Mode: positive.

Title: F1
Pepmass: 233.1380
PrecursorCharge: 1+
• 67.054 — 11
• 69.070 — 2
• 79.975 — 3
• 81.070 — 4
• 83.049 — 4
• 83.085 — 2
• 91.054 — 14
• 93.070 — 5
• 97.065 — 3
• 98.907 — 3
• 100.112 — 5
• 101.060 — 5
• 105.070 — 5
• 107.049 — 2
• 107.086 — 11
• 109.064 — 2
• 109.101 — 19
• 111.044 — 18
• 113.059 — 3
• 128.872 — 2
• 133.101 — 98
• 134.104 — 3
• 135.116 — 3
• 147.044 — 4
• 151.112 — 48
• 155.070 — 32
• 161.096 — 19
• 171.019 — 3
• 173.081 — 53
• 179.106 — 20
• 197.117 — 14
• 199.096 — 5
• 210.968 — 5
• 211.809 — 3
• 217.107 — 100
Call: C11H21O5+; most likely C11H20O5 as [M+H]+. No structure assigned. Estimated probability 0.97. It comes off at 547 s.
Chance of each structure for C11H20O5 [M+H]+: 3-hydroxyundecanedioic acid, O=C(O)CCCCCCCC(O)CC(=O)O (0.15); not listed (0.85)
Annotated peaks: m/z 67.054 C5H7+; m/z 91.054 C7H7+; m/z 93.070 C7H9+; m/z 101.060 C5H9O2+; m/z 105.070 C8H9+; m/z 107.086 C8H11+; m/z 109.101 C8H13+; m/z 111.044 C6H7O2+; m/z 133.101 C10H13+; m/z 151.112 C10H15O+; m/z 155.070 C8H11O3+; m/z 161.096 C11H13O+; m/z 173.081 C8H13O4+; m/z 179.106 C11H15O2+; m/z 197.117 C11H17O3+; m/z 199.096 C10H15O4+; m/z 217.107 C10H17O5+

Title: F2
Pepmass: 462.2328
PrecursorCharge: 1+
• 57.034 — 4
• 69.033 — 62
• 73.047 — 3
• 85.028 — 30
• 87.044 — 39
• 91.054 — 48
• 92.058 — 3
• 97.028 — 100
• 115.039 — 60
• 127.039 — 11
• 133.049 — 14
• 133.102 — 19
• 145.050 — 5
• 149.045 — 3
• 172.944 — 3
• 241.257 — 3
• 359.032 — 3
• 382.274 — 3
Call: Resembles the [M+NH4]+ spectrum of a known compound (CC1(C)C2CC=C(COC3OC(COC4OCC(O)(CO)C4O)C(O)C(O)C3O)C1C2, m/z 464.2490); the precursor differs by -H2. Formula C21H32O10, [M+NH4]+. The link is tentative. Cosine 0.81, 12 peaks. It comes off at 549 s.
Annotated peaks: m/z 57.034 C3H5O+; m/z 69.033 C4H5O+; m/z 85.028 C4H5O2+; m/z 87.044 C4H7O2+; m/z 91.054 C7H7+; m/z 97.028 C5H5O2+; m/z 115.039 C5H7O3+; m/z 127.039 C6H7O3+; m/z 133.049 C5H9O4+; m/z 133.102 C10H13+; m/z 145.050 C6H9O4+

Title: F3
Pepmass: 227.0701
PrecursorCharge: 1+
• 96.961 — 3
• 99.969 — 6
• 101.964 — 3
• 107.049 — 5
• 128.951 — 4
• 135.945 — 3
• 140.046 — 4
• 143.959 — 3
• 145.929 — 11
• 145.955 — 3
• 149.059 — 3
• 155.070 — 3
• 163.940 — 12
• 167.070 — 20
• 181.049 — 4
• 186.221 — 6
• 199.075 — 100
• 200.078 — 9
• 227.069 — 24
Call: Ion formula C14H11O3+; adduct and structure open. Estimated probability 0.97. It comes off at 552 s.
Annotated peaks: m/z 107.049 C7H7O+; m/z 199.075 C13H11O2+; m/z 227.069 C14H11O3+ (precursor)

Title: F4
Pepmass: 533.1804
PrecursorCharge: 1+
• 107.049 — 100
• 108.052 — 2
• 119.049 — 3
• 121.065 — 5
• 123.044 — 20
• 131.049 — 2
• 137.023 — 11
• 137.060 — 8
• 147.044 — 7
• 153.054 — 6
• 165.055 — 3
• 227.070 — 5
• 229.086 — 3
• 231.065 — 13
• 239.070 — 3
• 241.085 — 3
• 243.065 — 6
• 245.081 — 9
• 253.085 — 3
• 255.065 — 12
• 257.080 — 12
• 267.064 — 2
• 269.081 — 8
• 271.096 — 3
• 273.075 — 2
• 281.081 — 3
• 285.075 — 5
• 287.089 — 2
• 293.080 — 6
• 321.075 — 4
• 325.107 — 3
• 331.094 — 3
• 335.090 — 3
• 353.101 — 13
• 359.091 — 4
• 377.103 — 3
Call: C30H29O9+; most likely C30H28O9 as [M+H]+. No structure assigned. Estimated probability 0.97. It comes off at 552 s.
Annotated peaks: m/z 107.049 C7H7O+; m/z 121.065 C8H9O+; m/z 123.044 C7H7O2+; m/z 137.023 C7H5O3+; m/z 137.060 C8H9O2+; m/z 147.044 C9H7O2+; m/z 153.054 C8H9O3+; m/z 227.070 C14H11O3+; m/z 231.065 C13H11O4+; m/z 243.065 C14H11O4+; m/z 245.081 C14H13O4+; m/z 255.065 C15H11O4+; m/z 257.080 C15H13O4+; m/z 269.081 C16H13O4+; m/z 285.075 C16H13O5+; m/z 293.080 C18H13O4+; m/z 321.075 C19H13O5+; m/z 353.101 C20H17O6+; m/z 359.091 C22H15O5+

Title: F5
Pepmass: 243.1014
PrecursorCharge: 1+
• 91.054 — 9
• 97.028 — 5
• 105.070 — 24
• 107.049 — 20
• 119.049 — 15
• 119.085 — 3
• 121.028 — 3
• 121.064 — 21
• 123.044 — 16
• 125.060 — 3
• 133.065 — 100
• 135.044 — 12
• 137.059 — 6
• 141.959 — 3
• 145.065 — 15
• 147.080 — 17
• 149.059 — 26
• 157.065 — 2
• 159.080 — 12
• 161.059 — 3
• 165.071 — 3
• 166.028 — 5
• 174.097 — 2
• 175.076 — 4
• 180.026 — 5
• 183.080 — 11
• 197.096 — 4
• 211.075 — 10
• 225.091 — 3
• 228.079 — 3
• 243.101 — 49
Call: Ion formula C15H15O3+; adduct and structure open. Estimated probability 1.00. It comes off at 552 s.
Annotated peaks: m/z 91.054 C7H7+; m/z 97.028 C5H5O2+; m/z 105.070 C8H9+; m/z 107.049 C7H7O+; m/z 119.049 C8H7O+; m/z 121.064 C8H9O+; m/z 123.044 C7H7O2+; m/z 133.065 C9H9O+; m/z 135.044 C8H7O2+; m/z 137.059 C8H9O2+; m/z 145.065 C10H9O+; m/z 147.080 C10H11O+; m/z 149.059 C9H9O2+; m/z 159.080 C11H11O+; m/z 175.076 C11H11O2+; m/z 183.080 C13H11O+; m/z 197.096 C14H13O+; m/z 211.075 C14H11O2+; m/z 243.101 C15H15O3+ (precursor)

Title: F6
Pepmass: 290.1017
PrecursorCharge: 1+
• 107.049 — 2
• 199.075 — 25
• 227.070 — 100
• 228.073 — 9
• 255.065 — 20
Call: C15H16NO5+; most likely C15H12O5 as [M+NH4]+. No structure assigned. Estimated probability 0.98. It comes off at 552 s.
Annotated peaks: m/z 199.075 C13H11O2+; m/z 227.070 C14H11O3+; m/z 255.065 C15H11O4+

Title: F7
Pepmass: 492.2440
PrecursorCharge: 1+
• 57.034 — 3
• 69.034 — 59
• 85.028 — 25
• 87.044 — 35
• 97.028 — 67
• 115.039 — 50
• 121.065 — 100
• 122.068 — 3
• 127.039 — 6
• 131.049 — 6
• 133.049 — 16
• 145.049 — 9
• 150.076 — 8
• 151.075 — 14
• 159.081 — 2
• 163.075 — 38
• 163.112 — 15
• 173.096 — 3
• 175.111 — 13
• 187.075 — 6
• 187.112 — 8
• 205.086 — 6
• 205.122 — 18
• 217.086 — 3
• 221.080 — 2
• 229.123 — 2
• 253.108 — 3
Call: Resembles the [M+NH4]+ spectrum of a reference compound (CC(CCc1ccc(O)cc1)OC1OC(COC2OCC(O)(CO)C2O)C(O)C(O)C1O, m/z 478.2283); the precursor differs by +CH2. So [M+NH4]+ of C22H34O11. Likely change: one more CH2 (methylated form or homolog). The link is tentative. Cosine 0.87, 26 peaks. It comes off at 553 s.
Annotated peaks: m/z 57.034 C3H5O+; m/z 69.034 C4H5O+; m/z 85.028 C4H5O2+; m/z 87.044 C4H7O2+; m/z 97.028 C5H5O2+; m/z 115.039 C5H7O3+; m/z 121.065 C8H9O+; m/z 127.039 C6H7O3+; m/z 131.049 C9H7O+; m/z 133.049 C5H9O4+; m/z 145.049 C6H9O4+; m/z 150.076 C5H12NO4+; m/z 151.075 C9H11O2+; m/z 163.075 C10H11O2+; m/z 163.112 C11H15O+; m/z 173.096 C12H13O+; m/z 187.075 C12H11O2+; m/z 187.112 C13H15O+; m/z 205.122 C13H17O2+; m/z 217.086 C13H13O3+; m/z 229.123 C15H17O2+

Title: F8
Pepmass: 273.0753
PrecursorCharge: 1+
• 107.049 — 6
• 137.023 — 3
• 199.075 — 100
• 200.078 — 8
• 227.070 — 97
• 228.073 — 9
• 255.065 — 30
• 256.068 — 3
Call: C15H13O5+; most likely C15H12O5 as [M+H]+. No structure assigned. Estimated probability 1.00. It comes off at 555 s.
Chance of each structure for C15H12O5 [M+H]+: Garbanzol, O=C1c2ccc(O)cc2OC(c2ccc(O)cc2)C1O (0.48); 2,7,4'-trihydroxyisoflavanone, O=C1c2ccc(O)cc2OC(O)C1c1ccc(O)cc1 (0.04); not listed (0.48)
Annotated peaks: m/z 107.049 C7H7O+; m/z 199.075 C13H11O2+; m/z 227.070 C14H11O3+; m/z 255.065 C15H11O4+

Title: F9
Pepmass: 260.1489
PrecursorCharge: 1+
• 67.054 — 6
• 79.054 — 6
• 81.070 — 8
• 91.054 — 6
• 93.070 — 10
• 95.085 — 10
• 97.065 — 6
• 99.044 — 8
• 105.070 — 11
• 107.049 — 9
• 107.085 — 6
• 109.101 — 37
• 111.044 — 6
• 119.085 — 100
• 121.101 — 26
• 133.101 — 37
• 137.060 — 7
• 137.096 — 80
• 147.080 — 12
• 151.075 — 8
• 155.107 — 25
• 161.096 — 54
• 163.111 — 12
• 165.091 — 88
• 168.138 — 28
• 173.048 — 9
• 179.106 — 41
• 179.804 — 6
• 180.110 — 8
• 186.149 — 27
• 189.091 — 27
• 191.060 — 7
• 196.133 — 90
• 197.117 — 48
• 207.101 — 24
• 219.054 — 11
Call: Ion formula C12H22NO5+; adduct and structure open. Estimated probability 1.00. It comes off at 558 s.
Annotated peaks: m/z 67.054 C5H7+; m/z 79.054 C6H7+; m/z 81.070 C6H9+; m/z 91.054 C7H7+; m/z 93.070 C7H9+; m/z 95.085 C7H11+; m/z 97.065 C6H9O+; m/z 99.044 C5H7O2+; m/z 105.070 C8H9+; m/z 107.049 C7H7O+; m/z 107.085 C8H11+; m/z 109.101 C8H13+; m/z 111.044 C6H7O2+; m/z 119.085 C9H11+; m/z 121.101 C9H13+; m/z 133.101 C10H13+; m/z 137.060 C8H9O2+; m/z 137.096 C9H13O+; m/z 147.080 C10H11O+; m/z 151.075 C9H11O2+; m/z 155.107 C9H15O2+; m/z 161.096 C11H13O+; m/z 163.111 C11H15O+; m/z 165.091 C10H13O2+; m/z 168.138 C10H18NO+; m/z 179.106 C11H15O2+; m/z 186.149 C10H20NO2+; m/z 189.091 C12H13O2+; m/z 196.133 C11H18NO2+; m/z 197.117 C11H17O3+; m/z 207.101 C12H15O3+

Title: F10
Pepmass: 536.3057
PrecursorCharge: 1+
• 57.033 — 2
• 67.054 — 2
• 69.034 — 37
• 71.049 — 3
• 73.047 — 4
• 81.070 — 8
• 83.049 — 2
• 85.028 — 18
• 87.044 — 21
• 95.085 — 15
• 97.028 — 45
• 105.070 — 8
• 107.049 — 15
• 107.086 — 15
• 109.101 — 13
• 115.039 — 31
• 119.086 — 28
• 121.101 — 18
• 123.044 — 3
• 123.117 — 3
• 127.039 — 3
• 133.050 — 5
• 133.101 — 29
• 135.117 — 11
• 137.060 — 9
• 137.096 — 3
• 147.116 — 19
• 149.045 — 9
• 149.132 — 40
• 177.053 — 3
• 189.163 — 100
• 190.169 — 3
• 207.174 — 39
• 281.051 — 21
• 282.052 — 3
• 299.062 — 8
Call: C25H46NO11+; most likely C25H42O11 as [M+NH4]+. No structure assigned. Estimated probability 0.99. It comes off at 559 s.
Annotated peaks: m/z 69.034 C4H5O+; m/z 81.070 C6H9+; m/z 85.028 C4H5O2+; m/z 87.044 C4H7O2+; m/z 95.085 C7H11+; m/z 97.028 C5H5O2+; m/z 105.070 C8H9+; m/z 107.049 C7H7O+; m/z 107.086 C8H11+; m/z 109.101 C8H13+; m/z 115.039 C5H7O3+; m/z 119.086 C9H11+; m/z 121.101 C9H13+; m/z 133.050 C5H9O4+; m/z 133.101 C10H13+; m/z 135.117 C10H15+; m/z 137.060 C8H9O2+; m/z 147.116 C11H15+; m/z 149.045 C5H9O5+; m/z 149.132 C11H17+; m/z 189.163 C14H21+; m/z 207.174 C14H23O+; m/z 281.051 C9H13O10+; m/z 299.062 C9H15O11+

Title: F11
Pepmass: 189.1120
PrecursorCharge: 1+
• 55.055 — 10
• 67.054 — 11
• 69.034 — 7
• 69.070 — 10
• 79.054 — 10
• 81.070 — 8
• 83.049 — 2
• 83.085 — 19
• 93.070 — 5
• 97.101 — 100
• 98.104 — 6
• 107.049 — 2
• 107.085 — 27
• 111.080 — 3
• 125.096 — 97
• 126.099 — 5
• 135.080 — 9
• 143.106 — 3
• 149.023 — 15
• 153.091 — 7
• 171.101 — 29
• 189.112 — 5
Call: C9H16O4, seen as [M+H]+. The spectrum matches Azelaic acid, C(CCCCCCC(=O)O)C(=O)O (MSI level 2). Shorthand FA 9:1;O2. No standard was run, so an isomer is possible. (Lipids and lipid-like molecules / Fatty Acyls). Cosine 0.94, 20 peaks. It comes off at 560 s.
Annotated peaks: m/z 55.055 C4H7+; m/z 67.054 C5H7+; m/z 69.034 C4H5O+; m/z 69.070 C5H9+; m/z 79.054 C6H7+; m/z 81.070 C6H9+; m/z 83.049 C5H7O+; m/z 83.085 C6H11+; m/z 93.070 C7H9+; m/z 97.101 C7H13+; m/z 107.085 C8H11+; m/z 111.080 C7H11O+; m/z 125.096 C8H13O+; m/z 135.080 C9H11O+; m/z 143.106 C8H15O2+; m/z 153.091 C9H13O2+; m/z 171.101 C9H15O3+; m/z 189.112 C9H17O4+ (precursor)

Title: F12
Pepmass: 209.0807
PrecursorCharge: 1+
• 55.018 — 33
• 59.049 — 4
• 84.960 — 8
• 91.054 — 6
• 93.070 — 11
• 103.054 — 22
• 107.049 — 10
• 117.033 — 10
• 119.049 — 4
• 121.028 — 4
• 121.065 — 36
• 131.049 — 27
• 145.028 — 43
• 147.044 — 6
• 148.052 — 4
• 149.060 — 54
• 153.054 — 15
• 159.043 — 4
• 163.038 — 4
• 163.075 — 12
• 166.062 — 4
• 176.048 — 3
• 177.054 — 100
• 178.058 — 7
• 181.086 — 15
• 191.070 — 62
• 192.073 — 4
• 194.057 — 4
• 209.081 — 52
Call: [M+H]+, C11H12O4, COc1cc(C=CC=O)cc(OC)c1O, Sinapaldehyde [level 2]. (Benzenoids > Phenols). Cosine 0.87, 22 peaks. It comes off at 561 s.
Annotated peaks: m/z 55.018 C3H3O+; m/z 91.054 C7H7+ benzyl/tropylium; m/z 93.070 C7H9+; m/z 103.054 C8H7+; m/z 107.049 C7H7O+; m/z 117.033 C8H5O+; m/z 119.049 C8H7O+; m/z 121.065 C8H9O+; m/z 131.049 C9H7O+; m/z 145.028 C9H5O2+; m/z 147.044 C9H7O2+ coumaroyl acylium; m/z 149.060 C9H9O2+; m/z 153.054 C8H9O3+ from *c1cc(OC)c(O)c(OC)c1; m/z 177.054 C10H9O3+ feruloyl acylium; m/z 191.070 C11H11O3+; m/z 209.081 C11H13O4+ (precursor)

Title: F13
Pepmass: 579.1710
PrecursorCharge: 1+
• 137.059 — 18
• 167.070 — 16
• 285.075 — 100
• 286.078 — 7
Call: Ion formula C27H31O14+; adduct and structure open. Estimated probability 0.96. It comes off at 562 s.
Annotated peaks: m/z 137.059 C8H9O2+; m/z 167.070 C9H11O3+; m/z 285.075 C16H13O5+

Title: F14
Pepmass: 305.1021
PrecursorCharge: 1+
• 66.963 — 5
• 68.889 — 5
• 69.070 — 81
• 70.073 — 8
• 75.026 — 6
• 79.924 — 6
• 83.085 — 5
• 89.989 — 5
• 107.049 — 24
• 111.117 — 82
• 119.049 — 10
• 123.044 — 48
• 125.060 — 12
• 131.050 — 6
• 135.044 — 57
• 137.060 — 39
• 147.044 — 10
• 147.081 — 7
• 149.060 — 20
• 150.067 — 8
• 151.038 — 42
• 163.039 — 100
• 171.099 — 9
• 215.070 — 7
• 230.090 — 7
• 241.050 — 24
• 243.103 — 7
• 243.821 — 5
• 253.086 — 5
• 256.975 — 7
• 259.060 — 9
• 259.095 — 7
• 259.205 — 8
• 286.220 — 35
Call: Ion formula C16H17O6+; adduct and structure open. Estimated probability 0.93. It comes off at 563 s.
Annotated peaks: m/z 69.070 C5H9+; m/z 83.085 C6H11+; m/z 107.049 C7H7O+; m/z 119.049 C8H7O+; m/z 123.044 C7H7O2+; m/z 125.060 C7H9O2+; m/z 131.050 C9H7O+; m/z 135.044 C8H7O2+; m/z 137.060 C8H9O2+; m/z 147.044 C9H7O2+; m/z 147.081 C10H11O+; m/z 149.060 C9H9O2+; m/z 151.038 C8H7O3+; m/z 163.039 C9H7O3+; m/z 215.070 C13H11O3+; m/z 241.050 C14H9O4+; m/z 259.060 C14H11O5+; m/z 259.095 C15H15O4+

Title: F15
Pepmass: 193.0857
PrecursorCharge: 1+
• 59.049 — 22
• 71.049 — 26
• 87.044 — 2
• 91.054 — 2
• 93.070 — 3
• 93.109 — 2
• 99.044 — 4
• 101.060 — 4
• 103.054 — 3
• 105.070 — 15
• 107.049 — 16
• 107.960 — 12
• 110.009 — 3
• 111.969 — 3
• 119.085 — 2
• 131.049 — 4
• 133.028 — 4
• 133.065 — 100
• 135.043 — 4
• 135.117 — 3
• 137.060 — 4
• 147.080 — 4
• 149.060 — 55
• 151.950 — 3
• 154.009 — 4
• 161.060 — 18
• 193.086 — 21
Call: Ion formula C11H13O3+; adduct and structure open. Estimated probability 1.00. It comes off at 564 s.
Annotated peaks: m/z 59.049 C3H7O+; m/z 71.049 C4H7O+; m/z 99.044 C5H7O2+; m/z 105.070 C8H9+; m/z 107.049 C7H7O+; m/z 131.049 C9H7O+; m/z 133.028 C8H5O2+; m/z 133.065 C9H9O+; m/z 147.080 C10H11O+; m/z 149.060 C9H9O2+; m/z 161.060 C10H9O2+; m/z 193.086 C11H13O3+ (precursor)

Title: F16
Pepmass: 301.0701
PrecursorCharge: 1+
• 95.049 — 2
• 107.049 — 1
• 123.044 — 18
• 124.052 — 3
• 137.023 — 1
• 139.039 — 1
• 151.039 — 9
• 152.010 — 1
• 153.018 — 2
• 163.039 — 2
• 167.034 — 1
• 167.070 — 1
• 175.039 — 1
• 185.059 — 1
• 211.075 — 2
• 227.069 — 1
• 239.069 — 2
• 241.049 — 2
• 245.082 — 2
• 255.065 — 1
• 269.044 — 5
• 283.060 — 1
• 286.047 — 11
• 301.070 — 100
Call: Ion formula C16H13O6+; adduct and structure open. Likely class: Isoflavonoids. Estimated probability 1.00. It comes off at 565 s.
Annotated peaks: m/z 95.049 C6H7O+; m/z 123.044 C7H7O2+; m/z 124.052 C7H8O2+•; m/z 137.023 C7H5O3+; m/z 139.039 C7H7O3+; m/z 151.039 C8H7O3+; m/z 153.018 C7H5O4+; m/z 163.039 C9H7O3+; m/z 167.034 C8H7O4+; m/z 211.075 C14H11O2+; m/z 239.069 C15H11O3+; m/z 241.049 C14H9O4+; m/z 255.065 C15H11O4+; m/z 269.044 C15H9O5+; m/z 283.060 C16H11O5+; m/z 286.047 C15H10O6+•; m/z 301.070 C16H13O6+ (precursor)

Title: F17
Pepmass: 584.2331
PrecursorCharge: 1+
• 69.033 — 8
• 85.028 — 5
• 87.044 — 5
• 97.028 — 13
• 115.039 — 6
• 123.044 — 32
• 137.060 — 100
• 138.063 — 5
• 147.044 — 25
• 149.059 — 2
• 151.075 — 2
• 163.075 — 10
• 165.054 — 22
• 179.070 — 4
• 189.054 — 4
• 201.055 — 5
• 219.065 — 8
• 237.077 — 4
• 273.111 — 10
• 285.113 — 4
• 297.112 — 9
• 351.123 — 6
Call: C27H38NO13+; most likely C27H34O13 as [M+NH4]+. No structure assigned. Estimated probability 0.99. It comes off at 565 s.
Annotated peaks: m/z 69.033 C4H5O+; m/z 85.028 C4H5O2+; m/z 87.044 C4H7O2+; m/z 97.028 C5H5O2+; m/z 115.039 C5H7O3+; m/z 123.044 C7H7O2+; m/z 137.060 C8H9O2+; m/z 147.044 C9H7O2+; m/z 163.075 C10H11O2+; m/z 165.054 C9H9O3+; m/z 201.055 C12H9O3+; m/z 219.065 C12H11O4+; m/z 273.111 C16H17O4+; m/z 297.112 C18H17O4+

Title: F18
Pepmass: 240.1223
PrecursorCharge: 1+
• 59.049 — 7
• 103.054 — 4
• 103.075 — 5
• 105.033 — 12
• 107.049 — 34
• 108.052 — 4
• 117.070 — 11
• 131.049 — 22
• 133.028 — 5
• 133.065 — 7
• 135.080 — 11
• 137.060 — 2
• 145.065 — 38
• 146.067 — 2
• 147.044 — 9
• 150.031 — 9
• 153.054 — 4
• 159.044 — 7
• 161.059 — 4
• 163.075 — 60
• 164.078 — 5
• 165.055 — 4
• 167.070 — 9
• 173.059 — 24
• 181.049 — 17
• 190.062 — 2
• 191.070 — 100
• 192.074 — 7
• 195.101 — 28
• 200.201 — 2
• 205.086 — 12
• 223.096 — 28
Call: C12H18NO4+; most likely C12H14O4 as [M+NH4]+. No structure assigned. Estimated probability 0.91. It comes off at 567 s.
Chance of each structure for C12H14O4 [M+NH4]+: 4-(4-hydroxy-3,5-dimethoxyphenyl)but-3-enal, COc1cc(C=CCC=O)cc(OC)c1O (0.16); COc1cc(C=C(C)C=O)cc(OC)c1O (in silico) (0.13); COc1cc(C2(C=O)CC2)cc(OC)c1O (0.06); 4-(4-hydroxy-3,5-dimethoxyphenyl)but-3-en-2-one, COc1cc(C=CC(C)=O)cc(OC)c1O (0.04); not listed (0.61)
Annotated peaks: m/z 59.049 C3H7O+; m/z 103.054 C8H7+; m/z 103.075 C5H11O2+; m/z 105.033 C7H5O+; m/z 107.049 C7H7O+; m/z 117.070 C9H9+; m/z 131.049 C9H7O+; m/z 133.065 C9H9O+; m/z 135.080 C9H11O+; m/z 145.065 C10H9O+; m/z 147.044 C9H7O2+; m/z 153.054 C8H9O3+; m/z 159.044 C10H7O2+; m/z 163.075 C10H11O2+; m/z 167.070 C9H11O3+; m/z 173.059 C11H9O2+; m/z 181.049 C9H9O4+; m/z 191.070 C11H11O3+; m/z 195.101 C11H15O3+; m/z 205.086 C12H13O3+; m/z 223.096 C12H15O4+

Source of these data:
The study covers: Aspergillaceae sp., Meruliaceae sp.
Mass spectrometer: Q Exactive Plus
Extract: 50/50 methanol/water
Material: unwetted wood shavings
Study: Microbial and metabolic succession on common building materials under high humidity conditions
